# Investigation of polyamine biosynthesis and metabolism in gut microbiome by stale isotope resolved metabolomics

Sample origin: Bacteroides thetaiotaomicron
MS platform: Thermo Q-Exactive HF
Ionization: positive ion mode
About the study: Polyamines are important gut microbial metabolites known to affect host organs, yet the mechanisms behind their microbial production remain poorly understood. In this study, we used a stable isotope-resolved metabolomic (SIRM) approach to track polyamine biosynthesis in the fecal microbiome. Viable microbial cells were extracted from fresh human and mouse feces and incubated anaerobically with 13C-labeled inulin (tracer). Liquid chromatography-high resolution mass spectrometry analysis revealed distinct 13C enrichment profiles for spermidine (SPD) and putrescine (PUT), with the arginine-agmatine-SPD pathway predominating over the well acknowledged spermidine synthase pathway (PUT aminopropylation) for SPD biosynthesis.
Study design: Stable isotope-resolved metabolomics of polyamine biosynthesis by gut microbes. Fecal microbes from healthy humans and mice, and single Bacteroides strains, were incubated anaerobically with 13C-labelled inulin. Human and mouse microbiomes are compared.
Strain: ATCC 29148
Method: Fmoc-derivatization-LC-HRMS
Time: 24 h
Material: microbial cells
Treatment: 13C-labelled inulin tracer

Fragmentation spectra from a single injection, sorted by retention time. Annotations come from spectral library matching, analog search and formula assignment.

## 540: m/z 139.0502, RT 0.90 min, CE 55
68.050 4 C4H6N+ (loss of C2HNO2)
74.097 7
93.045 55 C5H5N2+ (loss of CH2O2)
95.061 30 C5H7N2+ (loss of CO2)
121.040 100 C6H5N2O+ (loss of H2O)
139.050 42 C6H7N2O2+ precursor
Neutral formula C6H6N2O2 ([M+H]+); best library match Urocanic acid, SMILES O=C(O)C=Cc1cnc[nH]1. Compound class: Organoheterocyclic compounds / Azoles.

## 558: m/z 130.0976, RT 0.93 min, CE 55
60.056 7
70.066 100 C4H8N+ (loss of CH4N2O)
71.050 13 C4H7O+ (loss of CH5N3)
78.998 11
84.081 10
88.113 7
97.008 55
111.092 5
120.024 14
130.098 5 C5H12N3O+ precursor
Composition C5H12N3O+; not identified further. Confidence 0.94.
Ranked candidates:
4-guanidinobutanal, N=C(N)NCCCC=O as [M+H]+: 16%
1-(diaminomethylidene)pyrrolidin-1-ium-2-ol, NC(N)=[N+]1CCCC1O as [M+H]+: 3%
something else: 81%

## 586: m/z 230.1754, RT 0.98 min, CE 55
70.066 46 C4H8N+ (loss of C8H16O3)
73.029 52 C3H5O2+ (loss of C9H19NO)
81.071 10 C6H9+ (loss of C6H15NO3)
84.081 14 C5H10N+ (loss of C7H14O3)
85.065 24 C5H9O+ (loss of C7H15NO2)
86.097 27 C5H12N+ (loss of C7H12O3)
90.056 24 C3H8NO2+ (loss of C9H16O)
116.071 27 C5H10NO2+ (loss of C7H14O)
123.117 8 C9H15+ (loss of C3H9NO3)
130.087 100 C6H12NO2+ (loss of C6H12O)
Composition C12H24NO3+; not identified further. Confidence 1.00.

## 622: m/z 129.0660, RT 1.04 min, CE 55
55.019 30 C3H3O+ (loss of C2H6N2O)
56.050 56 C3H6N+ (loss of C2H3NO2)
70.066 22 C4H8N+ (loss of CHNO2)
72.045 47 C3H6NO+ (loss of C2H3NO)
84.045 100 C4H6NO+ (loss of CH3NO)
84.081 52
97.008 77
101.071 26 C4H9N2O+ (loss of CO)
120.024 19
129.066 42 C5H9N2O2+ precursor
Composition C5H9N2O2+; not identified further. Confidence 1.00.

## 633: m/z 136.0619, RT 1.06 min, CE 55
91.055 1
92.025 1 C4H2N3+ (loss of CH4N2)
94.041 5 C4H4N3+ (loss of CH2N2)
109.051 1 C4H5N4+ (loss of HCN)
110.035 3
112.051 1
119.036 17 C5H3N4+ (loss of NH3)
136.062 100 C5H6N5+ precursor
Composition C5H6N5+; not identified further. Likely class: Imidazopyrimidines. Confidence 1.00.

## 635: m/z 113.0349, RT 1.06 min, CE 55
70.029 62 C3H4NO+ (loss of HNCO)
72.938 5
95.025 7 C4H3N2O+ (loss of H2O)
96.009 48 C4H2NO2+ (loss of NH3)
113.035 100 C4H5N2O2+ precursor
Putatively Uracil (C4H4N2O2, [M+H]+): c1cc(=O)[nH]c(=O)[nH]1. Compound class: Organoheterocyclic compounds > Diazines.

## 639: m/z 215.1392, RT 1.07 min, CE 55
70.066 100 C4H8N+ (loss of C6H11NO3)
72.082 21 C4H10N+ (loss of C6H9NO3)
86.097 6 C5H12N+ (loss of C5H7NO3)
116.071 20 C5H10NO2+ (loss of C5H9NO)
C10H19N2O3+; most likely C10H18N2O3 as [M+H]+. No structure assigned. Likely class: Carboxylic acids and derivatives. Confidence 0.92.

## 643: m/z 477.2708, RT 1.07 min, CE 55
55.055 5 C4H7+
70.066 26 C4H8N+
72.081 88 C4H10N+
91.055 14 C7H7+
116.071 49 C5H10NO2+
119.049 16 C8H7O+
136.076 100 C8H10NO+
137.079 4
159.998 14
171.149 19 C9H19N2O+
Composition C24H37N4O6+; not identified further. Confidence 0.99.

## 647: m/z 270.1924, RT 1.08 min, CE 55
70.066 13 C4H8N+
86.097 18 C5H12N+ (loss of C7H12N4O2)
98.061 64 C5H8NO+ (loss of C7H16N4O)
136.062 63 C5H6N5+ (loss of C7H18O2)
137.065 11
138.128 15 C9H16N+ (loss of C3H8N4O2)
141.102 14 C7H13N2O+ (loss of C5H11N3O)
166.123 20 C10H16NO+ (loss of C2H8N4O)
183.149 100 C10H19N2O+ (loss of C2H5N3O)
211.144 100 C11H19N2O2+ (loss of CH5N3)
C12H24N5O2+; most likely C12H23N5O2 as [M+H]+. No structure assigned. Likely class: Carboxylic acids and derivatives. Confidence 0.96.
Ranked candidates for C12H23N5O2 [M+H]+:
cyclo(L-Leu-Arg), CC(C)CC1NC(=O)C(CCCNC(=N)N)NC1=O: 44%
CCC(C)C1NC(=O)C(CCCNC(=N)N)NC1=O (in silico): 7%
something else: 49%

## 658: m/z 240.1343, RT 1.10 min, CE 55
57.071 8 C4H9+ (loss of C7H9N3O3)
62.930 6
70.066 10 C4H8N+ (loss of C7H10N2O3)
83.061 5 C4H7N2+ (loss of C7H11NO3)
95.061 6 C5H7N2+ (loss of C6H11NO3)
110.072 100 C5H8N3+ (loss of C6H10O3)
141.066 5 C6H9N2O2+ (loss of C5H9NO)
156.077 24 C6H10N3O2+ (loss of C5H8O)
194.118 5
216.978 18
C11H18N3O3+; most likely C11H17N3O3 as [M+H]+. No structure assigned. Likely class: Carboxylic acids and derivatives. Confidence 0.99.

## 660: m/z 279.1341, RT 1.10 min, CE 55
58.066 22
70.066 49 C4H8N+
81.071 17
91.055 46 C7H7+ (loss of C7H12N2O4)
99.045 12
116.071 59 C5H10NO2+ (loss of C9H9NO2)
119.049 33 C8H7O+ (loss of C6H12N2O3)
120.081 45 C8H10N+ (loss of C6H9NO4)
136.076 100 C8H10NO+ (loss of C6H9NO3)
145.050 12
Level 3: C14H18N2O4 | [M+H]+ | tyrosyl-proline or isomer | NC(Cc1ccc(O)cc1)C(=O)N1CCCC1C(=O)O. Belongs to Organic acids and derivatives / Carboxylic acids and derivatives.

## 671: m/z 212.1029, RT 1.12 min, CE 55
70.066 100 C4H8N+ (loss of C5H6N2O3)
86.097 16 C5H12N+ (loss of C4H2N2O3)
98.061 16 C5H8NO+ (loss of C4H6N2O2)
125.071 62 C6H9N2O+ (loss of C3H5NO2)
138.103 32 C7H12N3+ (loss of C2H2O3)
166.098 100 C8H12N3O+ (loss of CH2O2)
184.108 18 C8H14N3O2+ (loss of CO)
195.077 14 C9H11N2O3+ (loss of NH3)
195.092 20
212.103 29 C9H14N3O3+ precursor
C9H14N3O3+; most likely C9H13N3O3 as [M+H]+. No structure assigned. Likely class: Carboxylic acids and derivatives. Confidence 0.85.

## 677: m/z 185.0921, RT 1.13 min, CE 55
60.045 29 C2H6NO+ (loss of C6H7NO2)
70.066 100 C4H8N+ (loss of C4H5NO3)
72.045 41 C3H6NO+ (loss of C5H7NO2)
86.061 38 C4H8NO+ (loss of C4H5NO2)
86.097 98 C5H12N+ (loss of C3HNO3)
98.061 27 C5H8NO+ (loss of C3H5NO2)
112.112 39
114.092 30 C6H12NO+ (loss of C2HNO2)
140.107 25
185.092 27 C8H13N2O3+ precursor
Composition C8H13N2O3+; not identified further. Confidence 1.00.
Ranked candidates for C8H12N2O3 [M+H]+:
O=C1NC(CO)C(=O)N2CCCC12: 7%
S,R,R-cyclo(Ala, OHPro), CC1N=C(O)C2CC(O)CN2C1=O: 6%
something else: 87%

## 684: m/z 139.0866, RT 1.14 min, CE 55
69.045 12 C3H5N2+ (loss of C4H6O)
93.045 15 C5H5N2+ (loss of C2H6O)
95.061 10 C5H7N2+ (loss of C2H4O)
96.069 14
108.069 11 C6H8N2+•
109.076 51 C6H9N2+ (loss of CH2O)
111.056 11 C5H7N2O+ (loss of C2H4)
121.040 28
121.076 100 C7H9N2+ (loss of H2O)
139.087 47 C7H11N2O+ precursor
Composition C7H11N2O+; not identified further. Confidence 0.99.

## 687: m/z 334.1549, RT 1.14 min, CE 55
95.061 28 C5H7N2+
112.087 12 C5H10N3+
178.078 42 C14H10+•
179.086 100 C14H11+ (loss of C6H9N3O2)
180.089 6
C20H20N3O2+; most likely C20H19N3O2 as [M+H]+. No structure assigned. Likely class: Fluorenes. Confidence 0.99.
Ranked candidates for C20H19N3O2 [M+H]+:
O=C(NCCc1cnc[nH]1)OCC1c2ccccc2-c2ccccc21: 30%
something else: 70%

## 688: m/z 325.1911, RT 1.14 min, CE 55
86.097 13 C5H12N+
178.078 31 C14H10+•
179.086 100 C14H11+ (loss of C6H14N2O2)
180.089 7
Composition C20H25N2O2+; not identified further. Likely class: Fluorenes. Confidence 1.00.

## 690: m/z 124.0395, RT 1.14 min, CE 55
68.050 1 C4H6N+ (loss of C2O2)
78.035 1 C5H4N+ (loss of CH2O2)
80.050 25 C5H6N+ (loss of CO2)
81.053 2
96.045 20 C5H6NO+ (loss of CO)
97.048 1
97.077 2
107.061 3
124.040 100 C6H6NO2+ precursor
Level 2: nicotinic acid | C6H5NO2 | [M+H]+ | O=C(O)c1cccnc1 The spectrum does not separate it from Isonicotinic acid (O=C(O)c1ccncc1).

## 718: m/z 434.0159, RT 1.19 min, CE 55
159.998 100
Unassigned.

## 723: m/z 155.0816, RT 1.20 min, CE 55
70.066 72 C4H8N+ (loss of C3H3NO2)
82.066 30 C5H8N+ (loss of C2H3NO2)
85.040 3 C3H5N2O+ (loss of C4H6O)
98.061 13 C5H8NO+ (loss of C2H3NO)
99.092 13 C5H11N2+ (loss of C2O2)
127.087 38 C6H11N2O+ (loss of CO)
155.082 100 C7H11N2O2+ precursor
[M+H]+ of C7H10N2O2: Cyclo-prolylglycine, O=C1NCC(=O)N2CCCC12, or an isomer much like it. Likely class: Carboxylic acids and derivatives. Confidence 0.92.
Ranked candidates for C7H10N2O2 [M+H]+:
Cyclo-prolylglycine, O=C1NCC(=O)N2CCCC12: 92%
something else: 8%

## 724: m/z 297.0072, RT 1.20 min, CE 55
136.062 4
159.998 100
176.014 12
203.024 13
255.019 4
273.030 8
No confident match or formula.
